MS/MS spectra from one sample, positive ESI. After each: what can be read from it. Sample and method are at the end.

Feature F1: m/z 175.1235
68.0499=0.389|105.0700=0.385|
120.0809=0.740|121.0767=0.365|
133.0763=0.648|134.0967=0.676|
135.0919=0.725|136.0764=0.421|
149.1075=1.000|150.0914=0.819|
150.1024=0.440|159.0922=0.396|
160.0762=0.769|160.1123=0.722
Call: Composition C11H15N2+; not identified further. (p = 0.91). Retention time: 2.2 min.
Fragment ions: m/z 159.0922 C10H11N2+ (loss of CH4) | m/z 149.1075 C9H13N2+ (loss of C2H2) | m/z 135.0919 C8H11N2+ (loss of C3H4) | m/z 134.0967 C9H12N+ (loss of C2H3N) | m/z 133.0763 C8H9N2+ (loss of C3H6) | m/z 121.0767 C7H9N2+ (loss of C4H6) | m/z 120.0809 C8H10N+ (loss of C3H5N) | m/z 105.0700 C8H9+ (loss of C3H6N2) | m/z 68.0499 C4H6N+

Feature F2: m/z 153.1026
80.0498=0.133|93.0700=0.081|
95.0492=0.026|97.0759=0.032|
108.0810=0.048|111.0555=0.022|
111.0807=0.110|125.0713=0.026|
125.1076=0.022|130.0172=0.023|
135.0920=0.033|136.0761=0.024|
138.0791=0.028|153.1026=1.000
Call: Composition C8H13N2O+; not identified further. (p = 0.99). Retention time: 2.1 min.
Fragment ions: m/z 153.1026 precursor | m/z 138.0791 C7H10N2O+• | m/z 136.0761 C8H10NO+ (loss of NH3) | m/z 135.0920 C8H11N2+ (loss of H2O) | m/z 125.1076 C7H13N2+ (loss of CO) | m/z 125.0713 C6H9N2O+ (loss of C2H4) | m/z 111.0807 C7H11O+ (loss of CH2N2) | m/z 111.0555 C5H7N2O+ (loss of C3H6) | m/z 108.0810 C7H10N+ (loss of CH3NO) | m/z 97.0759 C5H9N2+ (loss of C3H4O) | m/z 95.0492 C6H7O+ (loss of C2H6N2) | m/z 93.0700 C7H9+ (loss of CH4N2O) | m/z 80.0498 C5H6N+ (loss of C3H7NO)

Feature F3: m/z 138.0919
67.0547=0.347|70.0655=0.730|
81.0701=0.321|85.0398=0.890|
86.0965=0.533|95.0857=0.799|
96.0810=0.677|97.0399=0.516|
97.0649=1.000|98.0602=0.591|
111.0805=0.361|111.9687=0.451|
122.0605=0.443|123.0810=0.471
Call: Composition C8H12NO+; not identified further. (p = 0.97). Retention time: 2.2 min.
Fragment ions: m/z 122.0605 C7H8NO+ (loss of CH4) | m/z 111.0805 C7H11O+ (loss of HCN) | m/z 98.0602 C5H8NO+ (loss of C3H4) | m/z 97.0649 C6H9O+ (loss of C2H3N) | m/z 96.0810 C6H10N+ (loss of C2H2O) | m/z 95.0857 C7H11+ (loss of HNCO) | m/z 81.0701 C6H9+ (loss of C2H3NO) | m/z 70.0655 C4H8N+ (loss of C4H4O) | m/z 67.0547 C5H7+ (loss of C3H5NO)

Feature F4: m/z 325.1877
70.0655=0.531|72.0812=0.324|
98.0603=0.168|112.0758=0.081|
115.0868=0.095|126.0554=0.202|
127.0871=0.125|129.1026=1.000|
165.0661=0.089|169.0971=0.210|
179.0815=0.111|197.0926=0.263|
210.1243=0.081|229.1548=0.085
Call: C15H25N4O4+; most likely C15H24N4O4 as [M+H]+. No structure assigned. Likely class: Carboxylic acids and derivatives. (p = 0.91). Retention time: 1.8 min.
Possible structures for C15H24N4O4 [M+H]+ (probability): CC(NC(=O)C1CCCN1C=O)C(=O)NCC(=O)N1CCCC1 (in silico), p=16% | not listed, p=84%
Fragment ions: m/z 229.1548 C11H21N2O3+ (loss of C4H4N2O) | m/z 210.1243 C10H16N3O2+ | m/z 197.0926 C9H13N2O3+ | m/z 179.0815 C9H11N2O2+ | m/z 169.0971 C8H13N2O2+ | m/z 165.0661 C8H9N2O2+ | m/z 129.1026 C6H13N2O+ | m/z 127.0871 C6H11N2O+ | m/z 126.0554 C6H8NO2+ | m/z 115.0868 C5H11N2O+ | m/z 112.0758 C6H10NO+ | m/z 98.0603 C5H8NO+ | m/z 72.0812 C4H10N+ | m/z 70.0655 C4H8N+

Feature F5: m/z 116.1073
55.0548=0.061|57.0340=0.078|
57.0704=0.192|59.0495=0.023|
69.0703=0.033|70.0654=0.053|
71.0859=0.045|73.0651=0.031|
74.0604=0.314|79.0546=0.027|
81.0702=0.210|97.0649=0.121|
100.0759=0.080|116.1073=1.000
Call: Composition C6H14NO+; not identified further. (p = 1.00). Retention time: 2.2 min.
Fragment ions: m/z 116.1073 precursor | m/z 100.0759 C5H10NO+ (loss of CH4) | m/z 81.0702 C6H9+ (loss of H2O + NH3) | m/z 74.0604 C3H8NO+ (loss of C3H6) | m/z 73.0651 C4H9O+ (loss of C2H5N) | m/z 71.0859 C5H11+ (loss of CH3NO) | m/z 70.0654 C4H8N+ (loss of C2H6O) | m/z 69.0703 C5H9+ (loss of CH5NO) | m/z 59.0495 C3H7O+ (loss of C3H7N) | m/z 57.0704 C4H9+ (loss of C2H5NO) | m/z 57.0340 C3H5O+ (loss of C3H9N) | m/z 55.0548 C4H7+ (loss of C2H7NO)

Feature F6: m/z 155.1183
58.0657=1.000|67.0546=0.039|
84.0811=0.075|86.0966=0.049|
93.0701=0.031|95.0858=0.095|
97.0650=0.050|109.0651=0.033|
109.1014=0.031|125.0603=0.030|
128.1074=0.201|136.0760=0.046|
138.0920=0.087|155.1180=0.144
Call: Composition C8H15N2O+; not identified further. (p = 1.00). Retention time: 1.9 min.
Fragment ions: m/z 155.1180 precursor | m/z 138.0920 C8H12NO+ (loss of NH3) | m/z 128.1074 C7H14NO+ (loss of HCN) | m/z 97.0650 C6H9O+ (loss of C2H6N2) | m/z 95.0858 C7H11+ (loss of CH4N2O) | m/z 86.0966 C5H12N+ (loss of C3H3NO) | m/z 84.0811 C5H10N+ (loss of C3H5NO) | m/z 58.0657 C3H8N+ (loss of C5H7NO)

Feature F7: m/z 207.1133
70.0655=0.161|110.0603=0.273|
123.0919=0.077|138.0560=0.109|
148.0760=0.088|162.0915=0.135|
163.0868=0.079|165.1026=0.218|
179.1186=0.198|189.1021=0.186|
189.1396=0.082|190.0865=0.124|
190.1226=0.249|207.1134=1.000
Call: Composition C11H15N2O2+; not identified further. (p = 1.00). Retention time: 2.1 min.
Fragment ions: m/z 207.1134 precursor | m/z 190.0865 C11H12NO2+ (loss of NH3) | m/z 189.1021 C11H13N2O+ (loss of H2O) | m/z 179.1186 C10H15N2O+ (loss of CO) | m/z 165.1026 C9H13N2O+ (loss of C2H2O) | m/z 163.0868 C9H11N2O+ (loss of C2H4O) | m/z 162.0915 C10H12NO+ (loss of CH3NO) | m/z 148.0760 C9H10NO+ (loss of C2H5NO) | m/z 138.0560 C7H8NO2+ (loss of C4H7N) | m/z 123.0919 C7H11N2+ (loss of C4H4O2) | m/z 110.0603 C6H8NO+ (loss of C5H7NO) | m/z 70.0655 C4H8N+

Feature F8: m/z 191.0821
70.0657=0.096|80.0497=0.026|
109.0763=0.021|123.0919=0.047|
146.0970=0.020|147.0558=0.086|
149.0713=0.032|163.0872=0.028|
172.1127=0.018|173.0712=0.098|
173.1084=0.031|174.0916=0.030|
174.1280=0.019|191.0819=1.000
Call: Ion formula probably C10H11N2O2+. (p = 0.51). Retention time: 1.8 min.
Fragment ions: m/z 191.0819 precursor | m/z 173.0712 C10H9N2O+ (loss of H2O) | m/z 163.0872 C9H11N2O+ (loss of CO) | m/z 149.0713 C8H9N2O+ (loss of C2H2O) | m/z 147.0558 C8H7N2O+ (loss of C2H4O) | m/z 109.0763 C6H9N2+ (loss of C4H2O2) | m/z 80.0497 C5H6N+ | m/z 70.0657 C4H8N+

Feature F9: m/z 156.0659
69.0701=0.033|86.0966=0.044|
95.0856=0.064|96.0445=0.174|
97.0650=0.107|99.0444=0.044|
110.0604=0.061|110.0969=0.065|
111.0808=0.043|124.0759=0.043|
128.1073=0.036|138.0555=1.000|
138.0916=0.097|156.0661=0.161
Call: C7H10NO3+; most likely C7H9NO3 as [M+H]+. No structure assigned. (p = 0.96). Retention time: 1.8 min.
Possible structures for C7H9NO3 [M+H]+ (probability): 3-(5-oxo-1,2-dihydropyrrol-4-yl)propanoic acid, O=C(O)CCC1=CCNC1=O, p=21% | 3-(5-methyl-1,3-oxazol-4-yl)propanoic acid, Cc1ocnc1CCC(=O)O, p=5% | not listed, p=74%
Fragment ions: m/z 156.0661 precursor | m/z 138.0555 C7H8NO2+ (loss of H2O) | m/z 110.0604 C6H8NO+ (loss of CH2O2) | m/z 99.0444 C5H7O2+ (loss of C2H3NO) | m/z 97.0650 C6H9O+ (loss of CHNO2) | m/z 96.0445 C5H6NO+ (loss of C2H4O2)

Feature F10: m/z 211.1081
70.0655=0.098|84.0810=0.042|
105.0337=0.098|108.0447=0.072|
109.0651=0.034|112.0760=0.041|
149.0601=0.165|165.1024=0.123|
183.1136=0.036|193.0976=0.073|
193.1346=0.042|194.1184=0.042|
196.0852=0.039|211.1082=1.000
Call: Composition C10H15N2O3+; not identified further. (p = 0.99). Retention time: 2.1 min.
Fragment ions: m/z 211.1082 precursor | m/z 196.0852 C9H12N2O3+• | m/z 193.0976 C10H13N2O2+ (loss of H2O) | m/z 183.1136 C9H15N2O2+ (loss of CO) | m/z 165.1024 C9H13N2O+ (loss of CH2O2) | m/z 149.0601 C9H9O2+ (loss of CH6N2O) | m/z 112.0760 C6H10NO+ (loss of C4H5NO2) | m/z 109.0651 C7H9O+ | m/z 108.0447 C6H6NO+ | m/z 105.0337 C7H5O+ | m/z 84.0810 C5H10N+ | m/z 70.0655 C4H8N+

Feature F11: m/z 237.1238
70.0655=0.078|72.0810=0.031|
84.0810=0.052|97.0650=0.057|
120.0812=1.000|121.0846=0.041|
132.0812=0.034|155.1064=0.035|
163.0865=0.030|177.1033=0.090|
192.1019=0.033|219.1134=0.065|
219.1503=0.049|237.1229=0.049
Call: C12H17N2O3+; most likely C12H16N2O3 as [M+H]+. No structure assigned. (p = 0.96). Retention time: 1.9 min.
Fragment ions: m/z 237.1229 precursor | m/z 219.1134 C12H15N2O2+ (loss of H2O) | m/z 177.1033 C10H13N2O+ (loss of C2H4O2) | m/z 120.0812 C8H10N+ | m/z 97.0650 C6H9O+ | m/z 84.0810 C5H10N+ | m/z 70.0655 C4H8N+

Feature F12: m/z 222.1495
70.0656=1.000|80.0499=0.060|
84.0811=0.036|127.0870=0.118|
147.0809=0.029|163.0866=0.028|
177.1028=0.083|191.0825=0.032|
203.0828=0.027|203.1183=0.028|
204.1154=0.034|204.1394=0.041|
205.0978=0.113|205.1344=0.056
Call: Composition C13H20NO2+; not identified further. (p = 0.99). Retention time: 1.9 min.
Fragment ions: m/z 204.1394 C13H18NO+ (loss of H2O) | m/z 80.0499 C5H6N+ | m/z 70.0656 C4H8N+

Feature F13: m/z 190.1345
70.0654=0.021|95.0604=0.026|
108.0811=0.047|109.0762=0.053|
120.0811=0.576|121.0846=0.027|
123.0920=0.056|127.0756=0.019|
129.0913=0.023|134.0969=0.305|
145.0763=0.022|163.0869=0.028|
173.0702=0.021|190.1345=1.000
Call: Composition C11H16N3+; not identified further. (p = 0.94). Retention time: 2.2 min.
Fragment ions: m/z 190.1345 precursor | m/z 134.0969 C9H12N+ (loss of C2H4N2) | m/z 123.0920 C7H11N2+ (loss of C4H5N) | m/z 120.0811 C8H10N+ (loss of C3H6N2) | m/z 109.0762 C6H9N2+ (loss of C5H7N) | m/z 108.0811 C7H10N+ (loss of C4H6N2) | m/z 95.0604 C5H7N2+ (loss of C6H9N)

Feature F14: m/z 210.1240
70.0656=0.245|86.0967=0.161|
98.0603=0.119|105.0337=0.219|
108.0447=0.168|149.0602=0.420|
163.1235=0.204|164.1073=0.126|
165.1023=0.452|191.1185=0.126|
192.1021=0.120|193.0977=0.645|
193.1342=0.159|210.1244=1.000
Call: Composition C10H16N3O2+; not identified further. (p = 0.90). Retention time: 2.0 min.
Fragment ions: m/z 210.1244 precursor | m/z 193.0977 C10H13N2O2+ (loss of NH3) | m/z 165.1023 C9H13N2O+ (loss of CH3NO) | m/z 149.0602 C9H9O2+ (loss of CH7N3) | m/z 108.0447 C6H6NO+ | m/z 105.0337 C7H5O+ | m/z 98.0603 C5H8NO+ | m/z 86.0967 C5H12N+ | m/z 70.0656 C4H8N+

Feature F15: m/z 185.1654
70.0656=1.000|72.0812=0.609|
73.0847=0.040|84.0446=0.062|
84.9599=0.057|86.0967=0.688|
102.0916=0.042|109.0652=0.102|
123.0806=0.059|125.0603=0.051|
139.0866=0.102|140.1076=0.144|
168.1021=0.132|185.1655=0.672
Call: Composition C10H21N2O+; not identified further. Likely class: Carboxylic acids and derivatives. (p = 0.97). Retention time: 2.0 min.
Fragment ions: m/z 185.1655 precursor | m/z 140.1076 C8H14NO+ (loss of C2H7N) | m/z 102.0916 C5H12NO+ (loss of C5H9N) | m/z 86.0967 C5H12N+ (loss of C5H9NO) | m/z 84.0446 C4H6NO+ | m/z 72.0812 C4H10N+ | m/z 70.0656 C4H8N+

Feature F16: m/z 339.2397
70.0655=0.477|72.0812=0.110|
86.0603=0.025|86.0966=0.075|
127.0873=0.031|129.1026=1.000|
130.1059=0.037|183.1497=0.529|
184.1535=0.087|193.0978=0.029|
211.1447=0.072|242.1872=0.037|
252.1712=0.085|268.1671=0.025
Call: C17H31N4O3+; most likely C17H30N4O3 as [M+H]+. No structure assigned. Likely class: Carboxylic acids and derivatives. (p = 0.96). Retention time: 2.2 min.
Fragment ions: m/z 252.1712 C13H22N3O2+ (loss of C4H9NO) | m/z 211.1447 C11H19N2O2+ | m/z 183.1497 C10H19N2O+ | m/z 129.1026 C6H13N2O+ | m/z 86.0966 C5H12N+ | m/z 72.0812 C4H10N+ | m/z 70.0655 C4H8N+

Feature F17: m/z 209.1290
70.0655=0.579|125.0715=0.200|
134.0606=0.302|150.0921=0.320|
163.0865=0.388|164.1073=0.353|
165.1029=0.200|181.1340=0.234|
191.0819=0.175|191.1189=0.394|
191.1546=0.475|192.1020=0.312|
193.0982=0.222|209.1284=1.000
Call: Composition C11H17N2O2+; not identified further. (p = 0.97). Retention time: 2.2 min.
Fragment ions: m/z 209.1284 precursor | m/z 193.0982 C10H13N2O2+ (loss of CH4) | m/z 192.1020 C11H14NO2+ (loss of NH3) | m/z 191.1189 C11H15N2O+ (loss of H2O) | m/z 181.1340 C10H17N2O+ (loss of CO) | m/z 165.1029 C9H13N2O+ (loss of C2H4O) | m/z 164.1073 C10H14NO+ (loss of CH3NO) | m/z 163.0865 C9H11N2O+ (loss of C2H6O) | m/z 150.0921 C9H12NO+ (loss of C2H5NO) | m/z 134.0606 C8H8NO+ (loss of C3H9NO) | m/z 125.0715 C6H9N2O+ (loss of C5H8O) | m/z 70.0655 C4H8N+

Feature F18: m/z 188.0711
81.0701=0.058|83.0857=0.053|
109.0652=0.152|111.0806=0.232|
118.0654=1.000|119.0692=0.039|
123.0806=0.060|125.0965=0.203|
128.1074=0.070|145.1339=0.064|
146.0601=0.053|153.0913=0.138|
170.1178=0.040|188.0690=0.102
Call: Composition C11H10NO2+; not identified further. (p = 0.93). Retention time: 1.8 min.
Fragment ions: m/z 188.0690 precursor | m/z 146.0601 C9H8NO+ (loss of C2H2O) | m/z 118.0654 C8H8N+ (loss of C3H2O2)

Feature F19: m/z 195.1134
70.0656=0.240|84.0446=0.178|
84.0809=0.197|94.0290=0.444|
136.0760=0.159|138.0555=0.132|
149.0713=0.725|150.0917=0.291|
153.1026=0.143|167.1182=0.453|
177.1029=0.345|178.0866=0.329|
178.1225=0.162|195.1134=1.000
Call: Composition C10H15N2O2+; not identified further. (p = 0.92). Retention time: 2.2 min.
Fragment ions: m/z 195.1134 precursor | m/z 178.0866 C10H12NO2+ (loss of NH3) | m/z 177.1029 C10H13N2O+ (loss of H2O) | m/z 167.1182 C9H15N2O+ (loss of CO) | m/z 153.1026 C8H13N2O+ (loss of C2H2O) | m/z 150.0917 C9H12NO+ (loss of CH3NO) | m/z 149.0713 C8H9N2O+ (loss of C2H6O) | m/z 138.0555 C7H8NO2+ (loss of C3H7N) | m/z 136.0760 C8H10NO+ (loss of C2H5NO) | m/z 94.0290 C5H4NO+ | m/z 84.0809 C5H10N+ | m/z 84.0446 C4H6NO+ | m/z 70.0656 C4H8N+

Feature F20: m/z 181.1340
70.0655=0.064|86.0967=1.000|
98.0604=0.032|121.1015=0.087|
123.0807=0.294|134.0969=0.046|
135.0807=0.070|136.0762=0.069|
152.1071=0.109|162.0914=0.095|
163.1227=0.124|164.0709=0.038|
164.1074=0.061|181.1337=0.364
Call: Composition C10H17N2O+; not identified further. (p = 0.98). Retention time: 2.3 min.
Fragment ions: m/z 181.1337 precursor | m/z 164.1074 C10H14NO+ (loss of NH3) | m/z 163.1227 C10H15N2+ (loss of H2O) | m/z 152.1071 C9H14NO+ (loss of CH3N) | m/z 136.0762 C8H10NO+ (loss of C2H7N) | m/z 135.0807 C9H11O+ (loss of CH6N2) | m/z 134.0969 C9H12N+ (loss of CH5NO) | m/z 123.0807 C8H11O+ (loss of C2H6N2) | m/z 121.1015 C9H13+ (loss of CH4N2O) | m/z 86.0967 C5H12N+ (loss of C5H5NO) | m/z 70.0655 C4H8N+

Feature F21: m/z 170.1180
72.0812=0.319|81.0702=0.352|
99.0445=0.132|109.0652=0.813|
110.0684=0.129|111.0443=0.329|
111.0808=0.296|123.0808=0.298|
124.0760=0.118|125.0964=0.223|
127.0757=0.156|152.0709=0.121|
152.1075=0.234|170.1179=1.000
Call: Composition C9H16NO2+; not identified further. (p = 1.00). Retention time: 2.0 min.
Fragment ions: m/z 170.1179 precursor | m/z 152.1075 C9H14NO+ (loss of H2O) | m/z 127.0757 C7H11O2+ (loss of C2H5N) | m/z 125.0964 C8H13O+ (loss of CH3NO) | m/z 124.0760 C7H10NO+ (loss of C2H6O) | m/z 123.0808 C8H11O+ (loss of CH5NO) | m/z 111.0808 C7H11O+ (loss of C2H5NO) | m/z 111.0443 C6H7O2+ (loss of C3H9N) | m/z 109.0652 C7H9O+ (loss of C2H7NO) | m/z 99.0445 C5H7O2+ (loss of C4H9N) | m/z 81.0702 C6H9+ (loss of C3H7NO2) | m/z 72.0812 C4H10N+ (loss of C5H6O2)

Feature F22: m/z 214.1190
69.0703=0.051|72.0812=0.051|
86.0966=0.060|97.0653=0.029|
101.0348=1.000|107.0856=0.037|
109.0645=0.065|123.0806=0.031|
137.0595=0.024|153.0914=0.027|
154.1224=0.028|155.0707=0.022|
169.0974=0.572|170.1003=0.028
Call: C9H16N3O3+; most likely C9H15N3O3 as [M+H]+. No structure assigned. Likely class: Carboxylic acids and derivatives. (p = 0.92). Retention time: 2.2 min.
Fragment ions: m/z 169.0974 C8H13N2O2+ (loss of CH3NO) | m/z 109.0645 C7H9O+ | m/z 101.0348 C3H5N2O2+ | m/z 86.0966 C5H12N+ | m/z 72.0812 C4H10N+ | m/z 69.0703 C5H9+

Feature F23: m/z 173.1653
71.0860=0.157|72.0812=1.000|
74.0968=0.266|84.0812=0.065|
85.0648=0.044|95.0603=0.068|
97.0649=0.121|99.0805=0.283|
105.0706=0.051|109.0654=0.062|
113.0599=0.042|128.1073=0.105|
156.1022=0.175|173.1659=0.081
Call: C9H21N2O+; most likely C9H20N2O as [M+H]+. No structure assigned. (p = 0.92). Retention time: 1.8 min.
Fragment ions: m/z 173.1659 precursor | m/z 128.1073 C7H14NO+ (loss of C2H7N) | m/z 99.0805 C6H11O+ (loss of C3H10N2) | m/z 85.0648 C5H9O+ (loss of C4H12N2) | m/z 84.0812 C5H10N+ (loss of C4H11NO) | m/z 74.0968 C4H12N+ (loss of C5H9NO) | m/z 72.0812 C4H10N+ | m/z 71.0860 C5H11+

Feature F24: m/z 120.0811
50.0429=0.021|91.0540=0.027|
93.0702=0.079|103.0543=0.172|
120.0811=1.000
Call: Composition C8H10N+; not identified further. (p = 1.00). Retention time: 2.2 min.
Fragment ions: m/z 120.0811 precursor | m/z 103.0543 C8H7+ (loss of NH3) | m/z 93.0702 C7H9+ (loss of HCN) | m/z 91.0540 C7H7+ (loss of CH3N)

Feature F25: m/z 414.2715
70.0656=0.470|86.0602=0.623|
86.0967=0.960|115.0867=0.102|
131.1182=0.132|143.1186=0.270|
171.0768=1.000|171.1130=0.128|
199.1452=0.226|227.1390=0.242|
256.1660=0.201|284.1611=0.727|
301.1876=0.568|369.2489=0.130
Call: C19H36N5O5+; most likely C19H35N5O5 as [M+H]+. No structure assigned. (p = 0.98). Retention time: 2.3 min.
Fragment ions: m/z 301.1876 C13H25N4O4+ | m/z 284.1611 C13H22N3O4+ | m/z 256.1660 C12H22N3O3+ | m/z 227.1390 C11H19N2O3+ | m/z 199.1452 C10H19N2O2+ | m/z 171.1130 C8H15N2O2+ | m/z 171.0768 C7H11N2O3+ | m/z 143.1186 C7H15N2O+ | m/z 131.1182 C6H15N2O+ | m/z 115.0867 C5H11N2O+ | m/z 86.0967 C5H12N+ | m/z 86.0602 C4H8NO+ | m/z 70.0656 C4H8N+

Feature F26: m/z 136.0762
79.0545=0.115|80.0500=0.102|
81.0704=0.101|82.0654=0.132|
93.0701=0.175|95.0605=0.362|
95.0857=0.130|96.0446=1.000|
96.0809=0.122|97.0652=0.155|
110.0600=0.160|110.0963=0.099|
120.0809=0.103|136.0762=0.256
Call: Composition C8H10NO+; not identified further. (p = 0.95). Retention time: 2.1 min.
Fragment ions: m/z 136.0762 precursor | m/z 110.0600 C6H8NO+ (loss of C2H2) | m/z 97.0652 C6H9O+ (loss of C2HN) | m/z 96.0446 C5H6NO+ (loss of C3H4) | m/z 93.0701 C7H9+ (loss of HNCO) | m/z 82.0654 C5H8N+ (loss of C3H2O) | m/z 81.0704 C6H9+ (loss of C2HNO) | m/z 80.0500 C5H6N+ (loss of C3H4O) | m/z 79.0545 C6H7+ (loss of C2H3NO)

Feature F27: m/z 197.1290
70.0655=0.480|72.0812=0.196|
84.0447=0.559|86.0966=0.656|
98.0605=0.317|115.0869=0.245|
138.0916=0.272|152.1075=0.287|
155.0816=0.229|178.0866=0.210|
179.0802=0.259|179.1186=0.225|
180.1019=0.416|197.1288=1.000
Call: Composition C10H17N2O2+; not identified further. (p = 0.98). Retention time: 1.9 min.
Fragment ions: m/z 197.1288 precursor | m/z 180.1019 C10H14NO2+ (loss of NH3) | m/z 179.1186 C10H15N2O+ (loss of H2O) | m/z 155.0816 C7H11N2O2+ (loss of C3H6) | m/z 152.1075 C9H14NO+ (loss of CH3NO) | m/z 138.0916 C8H12NO+ (loss of C2H5NO) | m/z 115.0869 C5H11N2O+ (loss of C5H6O) | m/z 98.0605 C5H8NO+ (loss of C5H9NO) | m/z 86.0966 C5H12N+ | m/z 84.0447 C4H6NO+ | m/z 72.0812 C4H10N+ | m/z 70.0655 C4H8N+

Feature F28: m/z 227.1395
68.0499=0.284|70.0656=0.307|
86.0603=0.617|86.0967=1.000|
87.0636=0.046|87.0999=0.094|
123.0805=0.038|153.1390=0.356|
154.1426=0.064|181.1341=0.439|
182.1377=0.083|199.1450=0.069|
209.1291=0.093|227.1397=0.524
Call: C11H19N2O3+; most likely C11H18N2O3 as [M+H]+. No structure assigned. Likely class: Carboxylic acids and derivatives. (p = 0.94). Retention time: 2.0 min.
Possible structures for C11H18N2O3 [M+H]+ (probability): CC(C)CC1NC(=O)C2C(O)CCN2C1=O, p=27% | cyclo(L-Leu-L-4-Hyp), CC(C)CC1NC(=O)C2CC(O)CN2C1=O, p=12% | cyclo(2-Hydroxy-Pro-Leu), CC(C)CC1NC(=O)C2(O)CCCN2C1=O, p=9% | CCC(C)C1NC(=O)C2C(O)CCN2C1=O, p=6% | CC(C)CC1N=C(O)C2CCC(O)N2C1=O, p=6% | not listed, p=40%
Fragment ions: m/z 227.1397 precursor | m/z 209.1291 C11H17N2O2+ (loss of H2O) | m/z 199.1450 C10H19N2O2+ (loss of CO) | m/z 181.1341 C10H17N2O+ (loss of CH2O2) | m/z 153.1390 C9H17N2+ (loss of C2H2O3) | m/z 86.0967 C5H12N+ | m/z 86.0603 C4H8NO+ | m/z 70.0656 C4H8N+ | m/z 68.0499 C4H6N+

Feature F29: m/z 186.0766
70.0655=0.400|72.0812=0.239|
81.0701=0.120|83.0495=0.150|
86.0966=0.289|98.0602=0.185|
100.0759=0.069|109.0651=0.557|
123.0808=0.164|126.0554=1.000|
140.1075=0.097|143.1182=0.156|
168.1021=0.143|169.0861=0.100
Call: Composition C8H12NO4+; not identified further. (p = 0.97). Retention time: 1.8 min.
Fragment ions: m/z 126.0554 C6H8NO2+ (loss of C2H4O2) | m/z 109.0651 C7H9O+ (loss of CH3NO3) | m/z 100.0759 C5H10NO+ (loss of C3H2O3) | m/z 98.0602 C5H8NO+ (loss of C3H4O3) | m/z 86.0966 C5H12N+ (loss of C3O4) | m/z 83.0495 C5H7O+ | m/z 81.0701 C6H9+ | m/z 72.0812 C4H10N+ | m/z 70.0655 C4H8N+

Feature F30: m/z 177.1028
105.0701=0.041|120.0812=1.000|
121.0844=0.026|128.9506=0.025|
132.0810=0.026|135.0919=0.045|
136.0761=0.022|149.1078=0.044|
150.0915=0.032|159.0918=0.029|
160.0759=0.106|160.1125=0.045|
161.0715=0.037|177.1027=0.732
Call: Composition C10H13N2O+; not identified further. (p = 0.99). Retention time: 2.1 min.
Fragment ions: m/z 177.1027 precursor | m/z 160.0759 C10H10NO+ (loss of NH3) | m/z 149.1078 C9H13N2+ (loss of CO) | m/z 135.0919 C8H11N2+ (loss of C2H2O) | m/z 120.0812 C8H10N+ (loss of C2H3NO) | m/z 105.0701 C8H9+ (loss of C2H4N2O)

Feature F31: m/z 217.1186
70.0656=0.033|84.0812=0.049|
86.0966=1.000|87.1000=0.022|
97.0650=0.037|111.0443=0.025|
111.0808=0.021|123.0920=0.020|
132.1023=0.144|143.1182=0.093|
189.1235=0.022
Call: C9H17N2O4+; most likely C9H16N2O4 as [M+H]+. No structure assigned. (p = 0.99). Retention time: 1.9 min.
Possible structures for C9H16N2O4 [M+H]+ (probability): 2-[(2-formamidoacetyl)amino]-4-methylpentanoic acid, CC(C)CC(NC(=O)CNC=O)C(=O)O, p=18% | not listed, p=82%
Fragment ions: m/z 143.1182 C7H15N2O+ (loss of C2H2O3) | m/z 132.1023 C6H14NO2+ (loss of C3H3NO2) | m/z 86.0966 C5H12N+ | m/z 84.0812 C5H10N+

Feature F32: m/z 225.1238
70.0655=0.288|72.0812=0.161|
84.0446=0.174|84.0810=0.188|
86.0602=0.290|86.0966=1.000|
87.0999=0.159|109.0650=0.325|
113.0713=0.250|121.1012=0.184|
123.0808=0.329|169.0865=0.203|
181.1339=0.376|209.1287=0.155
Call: Composition C11H17N2O3+; not identified further. (p = 0.99). Retention time: 1.9 min.
Fragment ions: m/z 181.1339 C10H17N2O+ (loss of CO2) | m/z 169.0865 C9H13O3+ (loss of C2H4N2) | m/z 123.0808 C8H11O+ | m/z 121.1012 C9H13+ | m/z 113.0713 C5H9N2O+ | m/z 109.0650 C7H9O+ | m/z 86.0966 C5H12N+ | m/z 86.0602 C4H8NO+ | m/z 84.0810 C5H10N+ | m/z 84.0446 C4H6NO+ | m/z 72.0812 C4H10N+ | m/z 70.0655 C4H8N+

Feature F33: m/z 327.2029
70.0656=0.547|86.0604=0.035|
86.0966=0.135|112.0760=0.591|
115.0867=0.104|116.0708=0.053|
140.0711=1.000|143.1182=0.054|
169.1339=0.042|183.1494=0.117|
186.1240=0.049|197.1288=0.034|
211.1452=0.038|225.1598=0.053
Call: C15H27N4O4+; most likely C15H26N4O4 as [M+H]+. No structure assigned. Likely class: Polypeptides. (p = 0.99). Retention time: 2.1 min.
Fragment ions: m/z 225.1598 C12H21N2O2+ | m/z 186.1240 C8H16N3O2+ | m/z 183.1494 C10H19N2O+ | m/z 169.1339 C9H17N2O+ | m/z 143.1182 C7H15N2O+ | m/z 140.0711 C7H10NO2+ | m/z 116.0708 C5H10NO2+ | m/z 115.0867 C5H11N2O+ | m/z 112.0760 C6H10NO+ | m/z 86.0966 C5H12N+ | m/z 70.0656 C4H8N+

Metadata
Organism or sample type: Homo sapiens
MS platform: Q Exactive
Treatment: hydrogen peroxide bleaching
Material: tooth crown (enamel and dentin)
Method: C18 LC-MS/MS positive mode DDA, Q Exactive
Project: phase 3 300 human teeth samples
Keywords: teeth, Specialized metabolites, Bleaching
